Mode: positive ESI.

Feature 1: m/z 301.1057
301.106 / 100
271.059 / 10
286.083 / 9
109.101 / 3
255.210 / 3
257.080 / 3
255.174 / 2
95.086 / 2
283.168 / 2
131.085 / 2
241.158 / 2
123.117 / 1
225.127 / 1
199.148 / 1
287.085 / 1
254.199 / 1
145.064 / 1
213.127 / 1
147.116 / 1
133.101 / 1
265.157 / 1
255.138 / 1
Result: The ion is C17H17O5+. Confidence 0.98. RT 8.7 min.
Fragment ions: m/z 95.086 C7H11+; m/z 131.085 C10H11+ (loss of C7H6O5); m/z 133.101 C10H13+ (loss of C7H4O5); m/z 145.064 C10H9O+ (loss of C7H8O4); m/z 213.127 C15H17O+ (loss of C2O4); m/z 257.080 C15H13O4+ (loss of C2H4O); m/z 271.059 C15H11O5+ (loss of C2H6); m/z 286.083 C16H14O5+•; m/z 301.106 C17H17O5+ (precursor)

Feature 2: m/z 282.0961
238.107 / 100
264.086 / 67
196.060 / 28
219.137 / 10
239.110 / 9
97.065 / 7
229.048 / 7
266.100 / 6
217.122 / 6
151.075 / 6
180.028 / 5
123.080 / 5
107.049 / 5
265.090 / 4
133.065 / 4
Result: Likely formula C13H15NO6 ([M+H]+, ion C13H16NO6+). Confidence 0.91. RT 8.2 min.
Fragment ions: m/z 97.065 C6H9O+ (loss of C7H7NO5); m/z 107.049 C7H7O+ (loss of C6H9NO5); m/z 123.080 C8H11O+ (loss of C5H5NO5); m/z 133.065 C9H9O+ (loss of C4H7NO5); m/z 151.075 C9H11O2+ (loss of C4H5NO4); m/z 180.028 C8H6NO4+ (loss of C5H10O2); m/z 196.060 C9H10NO4+ (loss of C4H6O2); m/z 229.048 C13H9O4+ (loss of 2 H2O + NH3); m/z 238.107 C12H16NO4+ (loss of CO2); m/z 264.086 C13H14NO5+ (loss of H2O)

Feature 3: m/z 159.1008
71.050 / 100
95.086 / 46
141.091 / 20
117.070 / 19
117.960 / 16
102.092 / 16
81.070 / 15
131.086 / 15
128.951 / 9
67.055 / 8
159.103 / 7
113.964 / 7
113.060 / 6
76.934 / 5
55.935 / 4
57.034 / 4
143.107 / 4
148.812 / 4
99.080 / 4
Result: Likely formula C8H14O3 ([M+H]+, ion C8H15O3+). Confidence 0.98. RT 8.2 min.
Fragment ions: m/z 57.034 C3H5O+ (loss of C5H10O2); m/z 67.055 C5H7+ (loss of C3H8O3); m/z 71.050 C4H7O+ (loss of C4H8O2); m/z 81.070 C6H9+ (loss of C2H6O3); m/z 95.086 C7H11+ (loss of CH2O2 + H2O); m/z 99.080 C6H11O+ (loss of C2H4O2); m/z 113.060 C6H9O2+ (loss of C2H6O); m/z 141.091 C8H13O2+ (loss of H2O); m/z 159.103 C8H15O3+ (precursor)

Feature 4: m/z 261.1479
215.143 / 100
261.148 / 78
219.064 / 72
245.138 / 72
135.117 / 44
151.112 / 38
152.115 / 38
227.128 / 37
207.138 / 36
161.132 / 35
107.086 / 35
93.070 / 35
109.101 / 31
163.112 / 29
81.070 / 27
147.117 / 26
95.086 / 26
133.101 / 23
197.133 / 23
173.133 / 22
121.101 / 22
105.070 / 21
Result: The ion is C16H21O3+. Confidence 0.99. RT 8.0 min.
Fragment ions: m/z 81.070 C6H9+ (loss of C10H12O3); m/z 93.070 C7H9+ (loss of C9H12O3); m/z 95.086 C7H11+ (loss of C9H10O3); m/z 105.070 C8H9+ (loss of C8H12O3); m/z 107.086 C8H11+ (loss of C8H10O3); m/z 109.101 C8H13+ (loss of C8H8O3); m/z 121.101 C9H13+ (loss of C7H8O3); m/z 133.101 C10H13+ (loss of C6H8O3); m/z 135.117 C10H15+ (loss of C6H6O3); m/z 147.117 C11H15+ (loss of C5H6O3); m/z 151.112 C10H15O+ (loss of C6H6O2); m/z 161.132 C12H17+ (loss of C4H4O3); m/z 163.112 C11H15O+ (loss of C5H6O2); m/z 173.133 C13H17+ (loss of C3H4O3); m/z 197.133 C15H17+ (loss of CH2O2 + H2O); m/z 207.138 C13H19O2+ (loss of C3H2O); m/z 215.143 C15H19O+ (loss of CH2O2); m/z 261.148 C16H21O3+ (precursor)

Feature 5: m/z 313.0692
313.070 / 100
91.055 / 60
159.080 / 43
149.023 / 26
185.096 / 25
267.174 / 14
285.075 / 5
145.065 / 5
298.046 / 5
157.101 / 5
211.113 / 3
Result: Ion formula probably C17H13O6+. Confidence 0.83. RT 8.7 min.
Fragment ions: m/z 91.055 C7H7+; m/z 145.065 C10H9O+ (loss of C7H4O5); m/z 149.023 C8H5O3+ (loss of C9H8O3); m/z 285.075 C16H13O5+ (loss of CO); m/z 313.070 C17H13O6+ (precursor)

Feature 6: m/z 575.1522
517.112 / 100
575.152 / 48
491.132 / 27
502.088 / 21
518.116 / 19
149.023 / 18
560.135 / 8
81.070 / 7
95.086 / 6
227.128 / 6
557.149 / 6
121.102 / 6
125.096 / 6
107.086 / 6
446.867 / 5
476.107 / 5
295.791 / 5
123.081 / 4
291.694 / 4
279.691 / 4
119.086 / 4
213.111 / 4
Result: Likely formula C31H26O11 ([M+H]+, ion C31H27O11+). Confidence 0.94. RT 8.9 min.
Chance of each structure for C31H26O11 [M+H]+: 12% Aurasperone F, COc1cc(OC)c2c(O)c3c(=O)cc(C)oc3c(-c3c(O)cc4cc5c(c(O)c4c3OC)C(=O)CC(C)(O)O5)c2c1; 5% Teratopyrone B, COc1cc(OC)c2c(O)c3c(=O)cc(C)oc3c(-c3c(OC)cc4cc5c(c(O)c4c3O)C(=O)CC(C)(O)O5)c2c1; 5% COc1cc(OC)c2c(O)c3c(c(-c4c(O)cc5cc(O)c6c(=O)cc(C)oc6c5c4OC)c2c1)OC(C)(O)CC3=O; 5% Nigerasperone C, COc1cc(OC)c2c(O)c3c(c(-c4c(OC)c5c(O)c6c(O)cc(C)oc6cc5cc4=O)c2c1)OC(C)(O)CC3=O; 73% something else
Fragment ions: m/z 81.070 C6H9+; m/z 95.086 C7H11+; m/z 107.086 C8H11+; m/z 119.086 C9H11+; m/z 121.102 C9H13+; m/z 123.081 C8H11O+; m/z 125.096 C8H13O+; m/z 149.023 C8H5O3+; m/z 491.132 C27H23O9+ (loss of C4H4O2); m/z 502.088 C27H18O10+•; m/z 517.112 C28H21O10+ (loss of C3H6O); m/z 575.152 C31H27O11+ (precursor)

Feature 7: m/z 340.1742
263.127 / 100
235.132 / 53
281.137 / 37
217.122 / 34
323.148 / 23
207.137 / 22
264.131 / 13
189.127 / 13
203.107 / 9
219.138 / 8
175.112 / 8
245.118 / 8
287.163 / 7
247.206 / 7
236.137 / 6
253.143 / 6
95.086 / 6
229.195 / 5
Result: Likely formula C17H22O6 ([M+NH4]+, ion C17H26NO6+). Confidence 0.99. RT 8.8 min.
Fragment ions: m/z 95.086 C7H11+; m/z 175.112 C12H15O+ (loss of C5H11NO5); m/z 189.127 C13H17O+ (loss of C4H9NO5); m/z 203.107 C13H15O2+ (loss of C4H11NO4); m/z 207.137 C13H19O2+ (loss of C4H7NO4); m/z 217.122 C14H17O2+ (loss of C3H9NO4); m/z 219.138 C14H19O2+ (loss of C3H7NO4); m/z 235.132 C14H19O3+ (loss of C3H7NO3); m/z 245.118 C15H17O3+ (loss of C2H9NO3); m/z 253.143 C14H21O4+ (loss of C3H5NO2); m/z 263.127 C15H19O4+ (loss of C2H7NO2); m/z 281.137 C15H21O5+ (loss of C2H5NO); m/z 323.148 C17H23O6+ (loss of NH3)

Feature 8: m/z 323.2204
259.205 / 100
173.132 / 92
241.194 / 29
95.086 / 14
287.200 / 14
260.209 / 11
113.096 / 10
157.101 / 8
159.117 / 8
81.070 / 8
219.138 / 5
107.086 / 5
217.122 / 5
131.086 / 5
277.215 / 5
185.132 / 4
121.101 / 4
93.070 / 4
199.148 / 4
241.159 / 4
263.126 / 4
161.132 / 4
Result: The ion is C19H31O4+. Confidence 0.99. RT 9.0 min.
Fragment ions: m/z 81.070 C6H9+; m/z 93.070 C7H9+; m/z 95.086 C7H11+; m/z 107.086 C8H11+; m/z 113.096 C7H13O+; m/z 121.101 C9H13+; m/z 131.086 C10H11+ (loss of C9H20O4); m/z 157.101 C12H13+ (loss of C7H18O4); m/z 159.117 C12H15+ (loss of C7H16O4); m/z 161.132 C12H17+ (loss of C7H14O4); m/z 173.132 C13H17+ (loss of C6H14O4); m/z 219.138 C14H19O2+ (loss of C5H12O2); m/z 241.159 C17H21O+ (loss of C2H10O3); m/z 241.194 C18H25+ (loss of CH6O4); m/z 259.205 C18H27O+ (loss of CH2O2 + H2O); m/z 277.215 C18H29O2+ (loss of CH2O2); m/z 287.200 C19H27O2+ (loss of 2 H2O)

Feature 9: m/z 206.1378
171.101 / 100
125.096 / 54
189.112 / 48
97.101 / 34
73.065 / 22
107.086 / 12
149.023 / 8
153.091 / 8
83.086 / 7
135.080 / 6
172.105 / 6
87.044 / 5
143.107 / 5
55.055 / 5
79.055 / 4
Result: Likely formula C9H16O4 ([M+NH4]+, ion C9H20NO4+). Likely class: Fatty Acyls. Confidence 1.00. RT 8.0 min.
Chance of each structure for C9H16O4 [M+NH4]+: 36% Azelaic acid, O=C(O)CCCCCCCC(=O)O; 64% something else
Fragment ions: m/z 55.055 C4H7+ (loss of C5H13NO4); m/z 73.065 C4H9O+ (loss of C5H11NO3); m/z 79.055 C6H7+ (loss of C3H13NO4); m/z 83.086 C6H11+ (loss of C3H9NO4); m/z 87.044 C4H7O2+ (loss of C5H13NO2); m/z 97.101 C7H13+ (loss of C2H7NO4); m/z 107.086 C8H11+ (loss of CH9NO4); m/z 125.096 C8H13O+ (loss of CH7NO3); m/z 135.080 C9H11O+ (loss of H9NO3); m/z 143.107 C8H15O2+ (loss of CH5NO2); m/z 153.091 C9H13O2+ (loss of 2 H2O + NH3); m/z 171.101 C9H15O3+ (loss of H2O + NH3); m/z 189.112 C9H17O4+ (loss of NH3)

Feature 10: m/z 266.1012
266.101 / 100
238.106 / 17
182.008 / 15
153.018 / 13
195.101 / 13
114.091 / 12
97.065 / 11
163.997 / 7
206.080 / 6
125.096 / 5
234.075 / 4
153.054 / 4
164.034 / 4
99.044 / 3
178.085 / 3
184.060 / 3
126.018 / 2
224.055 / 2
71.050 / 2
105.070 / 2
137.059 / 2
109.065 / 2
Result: The ion is C13H16NO5+. Confidence 0.99. RT 8.0 min.
Fragment ions: m/z 71.050 C4H7O+ (loss of C9H9NO4); m/z 97.065 C6H9O+ (loss of C7H7NO4); m/z 99.044 C5H7O2+ (loss of C8H9NO3); m/z 105.070 C8H9+ (loss of C5H7NO5); m/z 109.065 C7H9O+ (loss of C6H7NO4); m/z 114.091 C6H12NO+ (loss of C7H4O4); m/z 125.096 C8H13O+ (loss of C5H3NO4); m/z 126.018 C5H4NO3+ (loss of C8H12O2); m/z 137.059 C8H9O2+ (loss of C5H7NO3); m/z 153.018 C7H5O4+ (loss of C6H11NO); m/z 153.054 C8H9O3+ (loss of C5H7NO2); m/z 164.034 C8H6NO3+ (loss of C5H10O2); m/z 178.085 C10H12NO2+ (loss of C3H4O3); m/z 182.008 C7H4NO5+ (loss of C6H12); m/z 184.060 C8H10NO4+ (loss of C5H6O); m/z 195.101 C11H15O3+ (loss of C2HNO2); m/z 206.080 C11H12NO3+ (loss of C2H4O2); m/z 224.055 C10H10NO5+ (loss of C3H6); m/z 234.075 C12H12NO4+ (loss of CH4O); m/z 238.106 C12H16NO4+ (loss of CO); m/z 266.101 C13H16NO5+ (precursor)

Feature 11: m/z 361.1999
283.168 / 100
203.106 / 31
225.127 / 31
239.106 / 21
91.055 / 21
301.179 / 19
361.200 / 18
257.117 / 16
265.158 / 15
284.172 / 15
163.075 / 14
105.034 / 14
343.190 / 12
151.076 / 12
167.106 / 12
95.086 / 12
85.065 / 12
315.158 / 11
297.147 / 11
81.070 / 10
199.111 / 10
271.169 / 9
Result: The ion is C21H29O5+. Confidence 1.00. RT 8.4 min.
Fragment ions: m/z 81.070 C6H9+; m/z 85.065 C5H9O+; m/z 91.055 C7H7+; m/z 95.086 C7H11+; m/z 105.034 C7H5O+; m/z 151.076 C9H11O2+; m/z 163.075 C10H11O2+ (loss of C11H18O3); m/z 167.106 C10H15O2+ (loss of C11H14O3); m/z 203.106 C13H15O2+ (loss of C8H14O3); m/z 225.127 C16H17O+ (loss of C5H12O4); m/z 257.117 C16H17O3+ (loss of C5H12O2); m/z 265.158 C19H21O+ (loss of C2H8O4); m/z 271.169 C18H23O2+ (loss of C3H6O3); m/z 283.168 C19H23O2+ (loss of C2H6O3); m/z 301.179 C19H25O3+ (loss of C2H4O2); m/z 315.158 C19H23O4+ (loss of C2H6O); m/z 343.190 C21H27O4+ (loss of H2O); m/z 361.200 C21H29O5+ (precursor)

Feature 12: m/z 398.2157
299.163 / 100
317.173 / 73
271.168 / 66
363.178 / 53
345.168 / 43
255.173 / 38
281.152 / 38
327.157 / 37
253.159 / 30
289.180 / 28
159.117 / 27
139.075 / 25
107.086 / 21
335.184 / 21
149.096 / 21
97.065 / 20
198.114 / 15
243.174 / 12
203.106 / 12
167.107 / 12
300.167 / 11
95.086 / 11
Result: Likely formula C20H28O7 ([M+NH4]+, ion C20H32NO7+). Confidence 0.97. RT 8.2 min.
Fragment ions: m/z 95.086 C7H11+; m/z 97.065 C6H9O+; m/z 107.086 C8H11+; m/z 139.075 C8H11O2+; m/z 149.096 C10H13O+; m/z 159.117 C12H15+; m/z 167.107 C10H15O2+; m/z 203.106 C13H15O2+ (loss of C7H17NO5); m/z 243.174 C17H23O+ (loss of C3H9NO6); m/z 253.159 C18H21O+ (loss of C2H11NO6); m/z 255.173 C18H23O+ (loss of C2H9NO6); m/z 289.180 C18H25O3+ (loss of C2H7NO4); m/z 299.163 C19H23O3+ (loss of CH9NO4); m/z 335.184 C19H27O5+ (loss of CH5NO2)

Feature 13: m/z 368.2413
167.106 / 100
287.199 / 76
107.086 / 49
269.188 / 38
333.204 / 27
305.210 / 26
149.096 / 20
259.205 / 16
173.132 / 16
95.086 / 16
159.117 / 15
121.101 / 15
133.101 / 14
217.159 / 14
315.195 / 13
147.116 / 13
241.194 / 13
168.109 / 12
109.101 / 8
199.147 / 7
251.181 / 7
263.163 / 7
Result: Level 3: related to the [M+NH4]+ ion of 9-hydroxy-7-(2-hydroxypropan-2-yl)-1,4a-dimethyl-2,3,4,9,10,10a-hexahydrophenanthrene-1-carboxylic acid, CC(C)(O)c1ccc2c(c1)C(O)CC1C(C)(C(=O)O)CCCC21C, with +H2O (+18.0106 Da). That gives C20H34NO5+. The link is tentative. RT 8.8 min.
Fragment ions: m/z 95.086 C7H11+; m/z 107.086 C8H11+; m/z 109.101 C8H13+; m/z 121.101 C9H13+; m/z 133.101 C10H13+; m/z 147.116 C11H15+; m/z 149.096 C10H13O+; m/z 159.117 C12H15+; m/z 167.106 C10H15O2+; m/z 173.132 C13H17+ (loss of C7H17NO5); m/z 217.159 C15H21O+ (loss of C5H13NO4); m/z 241.194 C18H25+ (loss of C2H9NO5); m/z 251.181 C19H23+ (loss of CH11NO5); m/z 259.205 C18H27O+ (loss of C2H7NO4); m/z 263.163 C16H23O3+ (loss of C4H11NO2); m/z 287.199 C19H27O2+ (loss of CH7NO3); m/z 305.210 C19H29O3+ (loss of CH5NO2); m/z 315.195 C20H27O3+ (loss of 2 H2O + NH3)

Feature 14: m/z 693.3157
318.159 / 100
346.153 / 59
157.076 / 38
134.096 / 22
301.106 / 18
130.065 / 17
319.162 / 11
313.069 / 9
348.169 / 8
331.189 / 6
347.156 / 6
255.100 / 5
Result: The ion is C42H41N6O4+. Likely class: Indoles and derivatives. Confidence 0.95. RT 8.7 min.
Fragment ions: m/z 130.065 C9H8N+; m/z 134.096 C9H12N+; m/z 157.076 C10H9N2+; m/z 255.100 C12H11N6O+; m/z 301.106 C15H15N3O4+•; m/z 313.069 C13H9N6O4+; m/z 331.189 C16H23N6O2+; m/z 346.153 C19H18N6O+•

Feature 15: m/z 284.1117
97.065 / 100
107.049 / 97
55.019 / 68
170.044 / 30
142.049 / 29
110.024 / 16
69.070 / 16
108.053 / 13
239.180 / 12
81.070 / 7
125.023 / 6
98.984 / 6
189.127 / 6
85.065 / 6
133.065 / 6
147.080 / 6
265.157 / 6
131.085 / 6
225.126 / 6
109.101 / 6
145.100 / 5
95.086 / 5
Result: The ion is C13H18NO6+. Confidence 0.97. RT 8.8 min.
Fragment ions: m/z 55.019 C3H3O+; m/z 69.070 C5H9+; m/z 81.070 C6H9+; m/z 85.065 C5H9O+ (loss of C8H9NO5); m/z 95.086 C7H11+ (loss of C6H7NO6); m/z 97.065 C6H9O+ (loss of C7H9NO5); m/z 107.049 C7H7O+ (loss of C6H11NO5); m/z 109.101 C8H13+ (loss of C5H5NO6); m/z 110.024 C5H4NO2+ (loss of C8H14O4); m/z 125.023 C6H5O3+ (loss of C7H13NO3); m/z 131.085 C10H11+ (loss of C3H7NO6); m/z 133.065 C9H9O+ (loss of C4H9NO5); m/z 142.049 C6H8NO3+ (loss of C7H10O3); m/z 147.080 C10H11O+ (loss of C3H7NO5); m/z 170.044 C7H8NO4+ (loss of C6H10O2)

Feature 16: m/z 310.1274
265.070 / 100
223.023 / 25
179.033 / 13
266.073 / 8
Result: The ion is C15H20NO6+. Confidence 0.99. RT 8.6 min.
Fragment ions: m/z 179.033 C9H7O4+ (loss of C6H13NO2); m/z 223.023 C10H7O6+ (loss of C5H13N); m/z 265.070 C13H13O6+ (loss of C2H7N)

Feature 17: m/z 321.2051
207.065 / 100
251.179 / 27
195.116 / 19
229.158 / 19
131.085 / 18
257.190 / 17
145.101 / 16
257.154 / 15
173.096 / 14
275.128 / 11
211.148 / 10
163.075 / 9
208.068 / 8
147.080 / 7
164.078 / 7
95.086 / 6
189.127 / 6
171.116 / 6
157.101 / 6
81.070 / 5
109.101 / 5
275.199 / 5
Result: The ion is C19H29O4+. Confidence 0.99. RT 8.7 min.
Fragment ions: m/z 81.070 C6H9+; m/z 95.086 C7H11+; m/z 109.101 C8H13+; m/z 131.085 C10H11+ (loss of C9H18O4); m/z 145.101 C11H13+ (loss of C8H16O4); m/z 147.080 C10H11O+ (loss of C9H18O3); m/z 157.101 C12H13+ (loss of C7H16O4); m/z 163.075 C10H11O2+ (loss of C9H18O2); m/z 173.096 C12H13O+ (loss of C7H16O3); m/z 189.127 C13H17O+ (loss of C6H12O3); m/z 207.065 C11H11O4+ (loss of C8H18); m/z 211.148 C16H19+ (loss of C3H10O4); m/z 229.158 C16H21O+ (loss of C3H8O3); m/z 257.154 C17H21O2+ (loss of C2H8O2); m/z 257.190 C18H25O+ (loss of CH2O2 + H2O); m/z 275.199 C18H27O2+ (loss of CH2O2)

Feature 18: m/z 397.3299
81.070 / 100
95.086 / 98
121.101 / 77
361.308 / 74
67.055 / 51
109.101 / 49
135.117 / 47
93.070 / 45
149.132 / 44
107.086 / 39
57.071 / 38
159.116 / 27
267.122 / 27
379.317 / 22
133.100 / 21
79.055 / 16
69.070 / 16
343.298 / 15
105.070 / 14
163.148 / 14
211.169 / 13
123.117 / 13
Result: Level 3: related to FA 20:2, with +C4H8O2 (+88.0524 Da). That gives C24H44O4 ([M+H]+). The scaffold is a hypothesis. RT 8.9 min.
Fragment ions: m/z 67.055 C5H7+; m/z 79.055 C6H7+; m/z 81.070 C6H9+; m/z 93.070 C7H9+; m/z 95.086 C7H11+; m/z 105.070 C8H9+; m/z 107.086 C8H11+; m/z 109.101 C8H13+; m/z 121.101 C9H13+; m/z 123.117 C9H15+; m/z 133.100 C10H13+; m/z 135.117 C10H15+; m/z 149.132 C11H17+; m/z 163.148 C12H19+; m/z 211.169 C13H23O2+ (loss of C11H22O2)

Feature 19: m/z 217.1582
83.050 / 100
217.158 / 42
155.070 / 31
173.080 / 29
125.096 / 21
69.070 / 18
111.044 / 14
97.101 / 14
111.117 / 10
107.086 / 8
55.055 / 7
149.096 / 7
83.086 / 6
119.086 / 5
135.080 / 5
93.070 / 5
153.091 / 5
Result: The ion is C15H21O+. Confidence 0.99. RT 8.9 min.
Fragment ions: m/z 55.055 C4H7+ (loss of C11H14O); m/z 69.070 C5H9+ (loss of C10H12O); m/z 83.050 C5H7O+ (loss of C10H14); m/z 83.086 C6H11+ (loss of C9H10O); m/z 93.070 C7H9+ (loss of C8H12O); m/z 97.101 C7H13+ (loss of C8H8O); m/z 107.086 C8H11+ (loss of C7H10O); m/z 111.117 C8H15+ (loss of C7H6O); m/z 119.086 C9H11+ (loss of C6H10O); m/z 125.096 C8H13O+ (loss of C7H8); m/z 135.080 C9H11O+ (loss of C6H10); m/z 149.096 C10H13O+ (loss of C5H8); m/z 217.158 C15H21O+ (precursor)

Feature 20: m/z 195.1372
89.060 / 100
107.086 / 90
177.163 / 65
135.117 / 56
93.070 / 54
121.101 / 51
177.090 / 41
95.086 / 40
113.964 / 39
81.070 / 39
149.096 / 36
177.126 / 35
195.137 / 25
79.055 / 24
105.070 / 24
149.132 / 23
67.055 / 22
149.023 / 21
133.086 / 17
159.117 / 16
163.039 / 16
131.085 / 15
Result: The ion is C12H19O2+. Confidence 1.00. RT 8.3 min.
Fragment ions: m/z 67.055 C5H7+ (loss of C7H12O2); m/z 79.055 C6H7+ (loss of C6H12O2); m/z 81.070 C6H9+ (loss of C6H10O2); m/z 93.070 C7H9+ (loss of C5H10O2); m/z 95.086 C7H11+ (loss of C5H8O2); m/z 105.070 C8H9+ (loss of C4H10O2); m/z 107.086 C8H11+ (loss of C4H8O2); m/z 121.101 C9H13+ (loss of C3H6O2); m/z 131.085 C10H11+ (loss of C2H8O2); m/z 135.117 C10H15+ (loss of C2H4O2); m/z 149.096 C10H13O+ (loss of C2H6O); m/z 149.132 C11H17+ (loss of CH2O2); m/z 159.117 C12H15+ (loss of 2 H2O); m/z 195.137 C12H19O2+ (precursor)

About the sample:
Organisms in the study include: Bacteria, Fungi
Instrument: Q Exactive Plus
Study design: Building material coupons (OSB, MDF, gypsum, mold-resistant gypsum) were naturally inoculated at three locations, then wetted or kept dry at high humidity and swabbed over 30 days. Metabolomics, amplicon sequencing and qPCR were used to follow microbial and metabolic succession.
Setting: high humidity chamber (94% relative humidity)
Material: building material coupon swab
Study: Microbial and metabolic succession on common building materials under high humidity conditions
